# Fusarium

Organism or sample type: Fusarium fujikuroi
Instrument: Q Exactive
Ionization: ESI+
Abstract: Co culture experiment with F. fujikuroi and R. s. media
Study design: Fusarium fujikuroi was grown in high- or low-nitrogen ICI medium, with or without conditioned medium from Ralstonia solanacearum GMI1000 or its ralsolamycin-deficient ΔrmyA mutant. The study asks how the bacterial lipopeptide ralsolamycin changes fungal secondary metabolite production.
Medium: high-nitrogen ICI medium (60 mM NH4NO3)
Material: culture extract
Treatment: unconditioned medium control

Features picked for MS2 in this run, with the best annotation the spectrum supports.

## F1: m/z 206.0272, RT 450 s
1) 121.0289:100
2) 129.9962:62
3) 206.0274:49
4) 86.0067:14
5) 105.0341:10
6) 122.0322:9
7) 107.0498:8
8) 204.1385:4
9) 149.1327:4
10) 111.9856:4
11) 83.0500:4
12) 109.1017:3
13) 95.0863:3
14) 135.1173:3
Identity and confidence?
Assigned ions: 129.9962 C4H4NO2S+, 121.0289 C7H5O2+, 105.0341 C7H5O+, 86.0067 C3H4NS+. Likely formula C10H7NO2S ([M+H]+, ion C10H8NO2S+). Likely class: Organooxygen compounds.
Candidates for C10H7NO2S [M+H]+, with the chance of each: (4-hydroxyphenyl)-(1,3-thiazol-2-yl)methanone, O=C(c1ccc(O)cc1)c1nccs1: 0.44; (2-hydroxyphenyl)-(1,3-thiazol-2-yl)methanone, O=C(c1nccs1)c1ccccc1O: 0.32; none of these: 0.24

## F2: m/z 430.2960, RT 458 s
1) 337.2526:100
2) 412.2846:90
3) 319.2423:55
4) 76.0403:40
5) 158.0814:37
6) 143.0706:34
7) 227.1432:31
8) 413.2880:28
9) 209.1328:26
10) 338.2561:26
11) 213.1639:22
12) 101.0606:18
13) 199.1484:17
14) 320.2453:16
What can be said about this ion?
Ion formula C26H40NO4+; adduct and structure open.

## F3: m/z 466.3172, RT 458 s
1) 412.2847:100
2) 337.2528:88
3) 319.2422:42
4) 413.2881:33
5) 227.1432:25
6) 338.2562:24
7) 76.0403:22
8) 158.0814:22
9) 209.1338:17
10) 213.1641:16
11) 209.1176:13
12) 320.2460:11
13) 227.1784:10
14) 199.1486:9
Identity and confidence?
Formula C26H43NO6, ion [M+H]+. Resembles glycocholic acid (CC(CCC(=O)NCC(=O)O)C1CCC2C3C(O)CC4CC(O)CCC4(C)C3CC(O)C12C) but not peak for peak; possibly an isomer.

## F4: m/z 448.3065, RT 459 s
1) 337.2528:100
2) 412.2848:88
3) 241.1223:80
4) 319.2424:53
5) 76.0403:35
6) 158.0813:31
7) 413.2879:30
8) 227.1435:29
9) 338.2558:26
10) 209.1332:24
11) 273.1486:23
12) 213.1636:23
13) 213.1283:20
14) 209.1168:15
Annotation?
Ion formula C26H42NO5+; adduct and structure open. Likely class: Steroids and steroid derivatives.

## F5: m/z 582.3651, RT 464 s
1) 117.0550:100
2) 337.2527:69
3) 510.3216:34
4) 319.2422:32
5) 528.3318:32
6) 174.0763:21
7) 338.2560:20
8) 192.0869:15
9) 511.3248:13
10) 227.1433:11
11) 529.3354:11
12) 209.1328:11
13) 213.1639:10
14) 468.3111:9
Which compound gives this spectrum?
Best ion formula, uncertain: C31H52NO9+.

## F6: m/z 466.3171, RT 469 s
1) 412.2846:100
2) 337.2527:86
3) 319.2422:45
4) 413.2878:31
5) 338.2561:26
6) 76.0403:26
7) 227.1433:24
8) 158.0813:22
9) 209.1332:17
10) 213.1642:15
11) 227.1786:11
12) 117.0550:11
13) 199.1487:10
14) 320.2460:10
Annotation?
Level 3: C26H43NO6 | [M+H]+ | glycocholic acid or isomer | O=C(O)CNC(=O)CCC(C)C1CCC2C3C(O)CC4CC(O)CCC4(C)C3CC(O)C12C. Belongs to Lipids and lipid-like molecules / Steroids and steroid derivatives.

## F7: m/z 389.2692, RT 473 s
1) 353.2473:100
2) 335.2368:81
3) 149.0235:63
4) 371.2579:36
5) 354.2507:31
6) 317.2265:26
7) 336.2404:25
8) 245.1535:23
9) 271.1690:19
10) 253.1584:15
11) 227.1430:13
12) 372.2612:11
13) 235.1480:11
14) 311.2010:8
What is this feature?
Ion formula C24H37O4+; adduct and structure open. Likely class: Steroids and steroid derivatives.

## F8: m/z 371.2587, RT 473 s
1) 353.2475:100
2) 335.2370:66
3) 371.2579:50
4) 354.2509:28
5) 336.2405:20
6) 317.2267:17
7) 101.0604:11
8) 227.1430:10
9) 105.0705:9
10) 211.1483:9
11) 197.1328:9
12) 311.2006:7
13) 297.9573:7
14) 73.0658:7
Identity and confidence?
Ion formula C24H35O3+; adduct and structure open. Likely class: Steroids and steroid derivatives.

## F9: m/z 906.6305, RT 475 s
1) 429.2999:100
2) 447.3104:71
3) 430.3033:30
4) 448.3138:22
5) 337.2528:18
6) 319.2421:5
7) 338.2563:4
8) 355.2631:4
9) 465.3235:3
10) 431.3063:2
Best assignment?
Not annotated.

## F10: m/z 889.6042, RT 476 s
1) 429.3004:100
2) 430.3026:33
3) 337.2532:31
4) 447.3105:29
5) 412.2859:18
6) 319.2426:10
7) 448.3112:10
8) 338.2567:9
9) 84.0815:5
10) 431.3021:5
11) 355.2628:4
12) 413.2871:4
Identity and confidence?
Not annotated.

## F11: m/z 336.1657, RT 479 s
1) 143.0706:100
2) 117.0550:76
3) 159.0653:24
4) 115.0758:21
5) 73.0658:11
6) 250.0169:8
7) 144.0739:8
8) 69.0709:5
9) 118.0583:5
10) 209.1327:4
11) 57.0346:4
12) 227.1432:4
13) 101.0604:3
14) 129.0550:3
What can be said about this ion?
Main product ions: 159.0653 C7H11O4+, 117.0550 C5H9O3+. Likely formula C14H22O8 ([M+NH4]+, ion C14H26NO8+).

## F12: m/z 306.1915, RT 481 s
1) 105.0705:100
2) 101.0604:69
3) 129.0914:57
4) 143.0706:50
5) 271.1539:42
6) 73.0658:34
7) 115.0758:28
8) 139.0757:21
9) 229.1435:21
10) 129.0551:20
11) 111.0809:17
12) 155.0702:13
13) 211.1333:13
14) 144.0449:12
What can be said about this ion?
Peaks explained: 271.1539 C14H23O5+, 129.0914 C7H13O2+, 115.0758 C6H11O2+, 105.0705 C8H9+, 101.0604 C5H9O2+, 73.0658 C4H9O+. Likely formula C14H24O6 ([M+NH4]+, ion C14H28NO6+).

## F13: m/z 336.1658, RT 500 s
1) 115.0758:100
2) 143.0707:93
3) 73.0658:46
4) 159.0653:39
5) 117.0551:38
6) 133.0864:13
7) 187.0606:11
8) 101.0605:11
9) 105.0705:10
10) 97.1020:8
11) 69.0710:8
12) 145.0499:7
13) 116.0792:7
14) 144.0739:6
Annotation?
Main product ions: 159.0653 C7H11O4+, 115.0758 C6H11O2+, 73.0658 C4H9O+. Likely formula C14H22O8 ([M+NH4]+, ion C14H26NO8+).

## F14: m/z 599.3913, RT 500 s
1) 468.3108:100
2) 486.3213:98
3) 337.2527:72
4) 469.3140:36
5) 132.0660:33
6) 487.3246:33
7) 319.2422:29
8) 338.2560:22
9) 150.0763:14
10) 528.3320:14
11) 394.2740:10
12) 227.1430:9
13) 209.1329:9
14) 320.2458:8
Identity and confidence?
Peaks explained: 486.3213 C29H44NO5+, 468.3108 C29H42NO4+. Likely formula C31H51NO9 ([M+NH4]+, ion C31H55N2O9+). Likely class: Steroids and steroid derivatives.
Candidates for C31H51NO9 [M+NH4]+, with the chance of each: CC(=O)OC1CCC2(C)C(C1)CC(O)C1C2CC(O)C2(C)C(C(C)CCC(=O)NCC(=O)OCC(O)CO)CCC12 (in silico): 0.06; CC(=O)OC1CC2CC(O)CCC2(C)C2CC(O)C3(C)C(C(C)CCC(=O)NCC(=O)OCC(O)CO)CCC3C12 (in silico): 0.05; none of these: 0.89

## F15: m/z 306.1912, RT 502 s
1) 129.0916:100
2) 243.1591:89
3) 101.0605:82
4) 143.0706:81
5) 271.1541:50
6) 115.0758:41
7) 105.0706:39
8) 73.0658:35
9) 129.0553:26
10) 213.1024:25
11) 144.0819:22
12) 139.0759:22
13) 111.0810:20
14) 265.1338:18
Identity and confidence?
Ion formula C14H28NO6+; adduct and structure open.

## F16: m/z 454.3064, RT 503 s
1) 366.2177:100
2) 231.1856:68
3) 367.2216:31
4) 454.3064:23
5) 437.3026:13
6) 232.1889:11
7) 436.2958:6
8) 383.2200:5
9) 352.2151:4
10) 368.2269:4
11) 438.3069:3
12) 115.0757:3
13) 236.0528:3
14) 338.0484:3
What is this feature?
Unassigned.

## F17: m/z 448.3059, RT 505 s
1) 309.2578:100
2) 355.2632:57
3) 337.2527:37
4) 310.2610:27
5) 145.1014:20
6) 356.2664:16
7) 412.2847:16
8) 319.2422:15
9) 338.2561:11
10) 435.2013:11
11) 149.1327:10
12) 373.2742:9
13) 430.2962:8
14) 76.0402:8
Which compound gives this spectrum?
Likely formula C26H41NO5 ([M+H]+, ion C26H42NO5+). Likely class: Steroids and steroid derivatives.
Candidates for C26H41NO5 [M+H]+, with the chance of each: CC(CCC(=O)NCC(=O)O)C1CCC2C3CCC4CC(O)CCC4(C)C3CC(=O)C12C (in silico): 0.12; none of these: 0.88

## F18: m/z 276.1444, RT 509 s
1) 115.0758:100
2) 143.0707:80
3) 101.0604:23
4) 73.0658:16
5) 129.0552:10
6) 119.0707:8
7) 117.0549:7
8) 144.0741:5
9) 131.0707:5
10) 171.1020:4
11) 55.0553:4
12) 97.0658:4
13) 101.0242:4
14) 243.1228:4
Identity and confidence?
Ion formula C12H22NO6+; adduct and structure open. Another ion of the same compound would help confirm this.

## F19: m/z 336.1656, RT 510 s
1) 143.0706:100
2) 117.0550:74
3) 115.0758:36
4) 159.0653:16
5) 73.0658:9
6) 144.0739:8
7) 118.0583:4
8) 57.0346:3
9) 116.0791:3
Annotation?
Assigned ions: 159.0653 C7H11O4+, 117.0550 C5H9O3+, 115.0758 C6H11O2+. Likely formula C14H22O8 ([M+NH4]+, ion C14H26NO8+).

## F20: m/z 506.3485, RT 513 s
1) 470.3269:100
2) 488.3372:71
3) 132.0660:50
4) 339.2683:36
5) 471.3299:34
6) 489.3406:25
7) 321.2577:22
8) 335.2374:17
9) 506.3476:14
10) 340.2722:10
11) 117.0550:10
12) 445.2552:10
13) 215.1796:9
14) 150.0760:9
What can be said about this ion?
Fragments: 488.3372 C29H46NO5+, 470.3269 C29H44NO4+, 339.2683 C24H35O+, 215.1796 C16H23+, 132.0660 C5H10NO3+, 117.0550 C5H9O3+. Ion formula C29H48NO6+; adduct and structure open.

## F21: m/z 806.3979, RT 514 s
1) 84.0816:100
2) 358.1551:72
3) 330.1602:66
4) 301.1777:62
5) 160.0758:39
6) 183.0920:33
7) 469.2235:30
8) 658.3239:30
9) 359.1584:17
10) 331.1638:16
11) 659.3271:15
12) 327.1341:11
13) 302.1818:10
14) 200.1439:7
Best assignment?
Unassigned.

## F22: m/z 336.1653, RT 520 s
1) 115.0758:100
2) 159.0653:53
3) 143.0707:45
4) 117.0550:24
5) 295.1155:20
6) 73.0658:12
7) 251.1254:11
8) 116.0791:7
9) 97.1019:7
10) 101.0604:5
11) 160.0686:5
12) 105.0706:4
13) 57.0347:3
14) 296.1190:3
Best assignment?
Likely formula C14H22O8 ([M+NH4]+, ion C14H26NO8+).

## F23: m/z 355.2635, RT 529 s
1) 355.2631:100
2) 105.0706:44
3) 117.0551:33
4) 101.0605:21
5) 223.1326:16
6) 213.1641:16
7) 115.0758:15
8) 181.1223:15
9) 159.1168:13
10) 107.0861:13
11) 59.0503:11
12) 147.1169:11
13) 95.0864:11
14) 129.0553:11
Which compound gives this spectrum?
Fragments: 213.1641 C16H21+, 105.0706 C8H9+, 101.0605 C5H9O2+. Ion formula C24H35O2+; adduct and structure open. May be an in-source fragment.

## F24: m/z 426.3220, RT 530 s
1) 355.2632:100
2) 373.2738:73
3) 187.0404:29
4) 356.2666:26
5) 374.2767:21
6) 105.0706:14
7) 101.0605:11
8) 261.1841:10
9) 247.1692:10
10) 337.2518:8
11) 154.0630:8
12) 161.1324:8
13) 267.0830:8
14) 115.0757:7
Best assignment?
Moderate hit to cholic acid, CC(CCC(=O)O)C1CCC2C3C(O)CC4CC(O)CCC4(C)C3CC(O)C12C; C24H40O5 as [M+NH4]+. The formula is firmer than the structure. Compound class: Steroids and steroid derivatives.

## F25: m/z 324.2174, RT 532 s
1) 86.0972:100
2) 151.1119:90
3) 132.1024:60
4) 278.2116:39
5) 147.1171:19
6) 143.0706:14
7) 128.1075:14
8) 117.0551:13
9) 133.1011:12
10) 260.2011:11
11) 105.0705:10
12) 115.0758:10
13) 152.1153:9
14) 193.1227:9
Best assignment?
Formula C18H29NO4, ion [M+H]+. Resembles JA-L-Ile (C(NC(=O)CC1CCC(=O)C1CC=CCC)(C(=O)O)C(C)CC) but not peak for peak; possibly an isomer.

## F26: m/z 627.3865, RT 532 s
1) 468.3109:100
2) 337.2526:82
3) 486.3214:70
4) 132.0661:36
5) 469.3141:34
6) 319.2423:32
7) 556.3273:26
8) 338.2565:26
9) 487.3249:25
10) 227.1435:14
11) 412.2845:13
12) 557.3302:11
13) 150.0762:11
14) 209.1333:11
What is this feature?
Unassigned.

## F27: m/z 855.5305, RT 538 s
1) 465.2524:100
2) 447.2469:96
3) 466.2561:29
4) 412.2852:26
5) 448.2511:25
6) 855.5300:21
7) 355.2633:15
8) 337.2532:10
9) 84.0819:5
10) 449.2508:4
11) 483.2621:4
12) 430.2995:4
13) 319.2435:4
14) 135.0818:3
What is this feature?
No annotation.

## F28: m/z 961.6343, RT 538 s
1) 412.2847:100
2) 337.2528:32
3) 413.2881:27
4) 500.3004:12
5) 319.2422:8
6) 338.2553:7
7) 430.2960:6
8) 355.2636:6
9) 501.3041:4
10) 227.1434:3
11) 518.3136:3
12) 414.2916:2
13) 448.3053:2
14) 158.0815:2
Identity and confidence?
No confident match or formula.

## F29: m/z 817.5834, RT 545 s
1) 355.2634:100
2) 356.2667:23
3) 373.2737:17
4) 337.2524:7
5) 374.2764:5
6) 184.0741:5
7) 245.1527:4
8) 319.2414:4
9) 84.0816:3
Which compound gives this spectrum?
Ion formula C48H81O10+; adduct and structure open. Likely class: Steroids and steroid derivatives.
Candidates for C24H40O5 [2M+H]+, with the chance of each: cholic acid, CC(CCC(=O)O)C1CCC2C3C(O)CC4CC(O)CCC4(C)C3CC(O)C12C: 0.30; none of these: 0.70

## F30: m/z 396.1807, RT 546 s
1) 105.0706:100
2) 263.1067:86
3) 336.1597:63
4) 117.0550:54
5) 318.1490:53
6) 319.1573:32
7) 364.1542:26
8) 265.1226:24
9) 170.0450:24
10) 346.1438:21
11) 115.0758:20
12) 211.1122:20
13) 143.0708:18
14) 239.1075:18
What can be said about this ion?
Peaks explained: 364.1542 C22H22NO4+, 336.1597 C21H22NO3+, 318.1490 C21H20NO2+, 263.1067 C18H15O2+, 117.0550 C5H9O3+, 105.0706 C8H9+. Ion formula C23H26NO5+; adduct and structure open.

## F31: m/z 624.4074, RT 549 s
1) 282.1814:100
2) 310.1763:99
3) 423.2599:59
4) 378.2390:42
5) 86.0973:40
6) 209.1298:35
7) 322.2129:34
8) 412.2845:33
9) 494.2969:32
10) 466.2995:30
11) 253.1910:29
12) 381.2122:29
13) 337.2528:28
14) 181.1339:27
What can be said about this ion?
Not annotated.

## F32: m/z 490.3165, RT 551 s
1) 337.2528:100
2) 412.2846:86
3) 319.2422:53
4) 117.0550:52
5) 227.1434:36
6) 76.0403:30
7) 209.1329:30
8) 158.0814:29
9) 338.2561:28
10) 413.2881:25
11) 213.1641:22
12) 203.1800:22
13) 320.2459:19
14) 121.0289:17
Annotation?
Level 3: related to the [M+H-H2O]+ ion of glycocholic acid, CC(CCC(=O)NCC(=O)O)C1CCC2C3C(O)CC4CC(O)CCC4(C)C3CC(O)C12C, with +C2H2O (+42.0106 Da). Ion formula C28H44NO6+. Treat the relationship as a lead only.

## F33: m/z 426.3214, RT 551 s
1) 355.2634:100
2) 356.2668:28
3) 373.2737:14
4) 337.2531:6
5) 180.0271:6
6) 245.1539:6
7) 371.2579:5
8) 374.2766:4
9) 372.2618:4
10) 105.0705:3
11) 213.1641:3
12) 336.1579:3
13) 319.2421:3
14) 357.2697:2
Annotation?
Fragments: 373.2737 C24H37O3+, 355.2634 C24H35O2+, 337.2531 C24H33O+. [M+NH4]+ of C24H40O5: cholic acid, CC(CCC(=O)O)C1CCC2C3C(O)CC4CC(O)CCC4(C)C3CC(O)C12C, or an isomer much like it.
Candidates for C24H40O5 [M+NH4]+, with the chance of each: cholic acid, CC(CCC(=O)O)C1CCC2C3C(O)CC4CC(O)CCC4(C)C3CC(O)C12C: 0.44; Muricholic acid, CC(CCC(=O)O)C1CCC2C3C(O)C(O)C4CC(O)CCC4(C)C3CCC12C: 0.10; CC(CCC(=O)O)C1C(O)CC2C3C(O)CC4CCCCC4(C)C3CC(O)C21C: 0.07; CC(CCC(=O)O)C1CC(O)C2C3CCC4CC(O)CCC4(C)C3C(O)CC12C: 0.05; 1,3,12-Trihydroxycholan-24-oic acid, CC(CCC(=O)O)C1CCC2C3CCC4CC(O)CC(O)C4(C)C3CC(O)C12C: 0.04; none of these: 0.30
